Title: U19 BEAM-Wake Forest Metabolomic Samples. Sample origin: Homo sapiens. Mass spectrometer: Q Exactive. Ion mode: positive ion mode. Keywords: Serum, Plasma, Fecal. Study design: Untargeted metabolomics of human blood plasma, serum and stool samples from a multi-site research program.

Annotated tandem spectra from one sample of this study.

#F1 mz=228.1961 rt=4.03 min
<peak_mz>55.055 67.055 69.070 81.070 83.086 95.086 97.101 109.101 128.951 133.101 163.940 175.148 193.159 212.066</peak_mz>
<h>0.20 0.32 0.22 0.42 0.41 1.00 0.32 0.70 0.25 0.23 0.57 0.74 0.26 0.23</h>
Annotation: Ion formula C13H26NO2+; adduct and structure open.
Peaks: 55.055: C4H7+ loss of C9H19NO2 | 67.055: C5H7+ loss of C8H19NO2 | 69.070: C5H9+ loss of C8H17NO2 | 81.070: C6H9+ loss of C7H17NO2 | 83.086: C6H11+ loss of C7H15NO2 | 95.086: C7H11+ loss of C6H15NO2 | 97.101: C7H13+ loss of C6H13NO2 | 109.101: C8H13+ loss of C5H13NO2 | 133.101: C10H13+ loss of C3H13NO2 | 175.148: C13H19+ loss of 2 H2O + NH3 | 193.159: C13H21O+ loss of H2O + NH3

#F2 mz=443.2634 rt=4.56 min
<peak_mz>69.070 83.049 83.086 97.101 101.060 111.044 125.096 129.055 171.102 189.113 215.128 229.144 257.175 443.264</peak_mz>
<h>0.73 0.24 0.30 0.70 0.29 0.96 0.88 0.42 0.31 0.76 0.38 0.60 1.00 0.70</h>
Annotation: Likely formula C23H38O8 ([M+H]+, ion C23H39O8+).
Peaks: 69.070: C5H9+ | 83.049: C5H7O+ | 83.086: C6H11+ | 97.101: C7H13+ | 101.060: C5H9O2+ | 111.044: C6H7O2+ | 125.096: C8H13O+ | 129.055: C6H9O3+ | 171.102: C9H15O3+ | 189.113: C9H17O4+ | 215.128: C11H19O4+ | 229.144: C12H21O4+ | 257.175: C14H25O4+ loss of C9H14O4 | 443.264: C23H39O8+ precursor

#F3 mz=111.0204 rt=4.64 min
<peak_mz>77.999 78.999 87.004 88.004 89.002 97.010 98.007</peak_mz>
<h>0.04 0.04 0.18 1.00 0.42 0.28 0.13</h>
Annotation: Unassigned.

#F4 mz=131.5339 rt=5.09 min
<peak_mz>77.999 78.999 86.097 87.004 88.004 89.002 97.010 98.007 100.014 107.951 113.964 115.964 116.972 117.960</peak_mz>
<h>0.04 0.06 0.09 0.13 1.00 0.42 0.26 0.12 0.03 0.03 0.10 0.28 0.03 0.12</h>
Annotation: Unknown.

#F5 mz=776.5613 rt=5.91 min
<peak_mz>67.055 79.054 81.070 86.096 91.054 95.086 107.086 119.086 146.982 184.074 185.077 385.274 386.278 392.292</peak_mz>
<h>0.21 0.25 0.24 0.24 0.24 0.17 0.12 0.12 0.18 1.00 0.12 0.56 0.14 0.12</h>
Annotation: Ion formula C45H79NO7P+; adduct and structure open.
Peaks: 67.055: C5H7+ | 79.054: C6H7+ | 81.070: C6H9+ | 86.096: C5H12N+ | 91.054: C7H7+ | 95.086: C7H11+ | 107.086: C8H11+ | 119.086: C9H11+ | 184.074: C5H15NO4P+ | 385.274: C25H37O3+ | 392.292: C20H43NO4P+
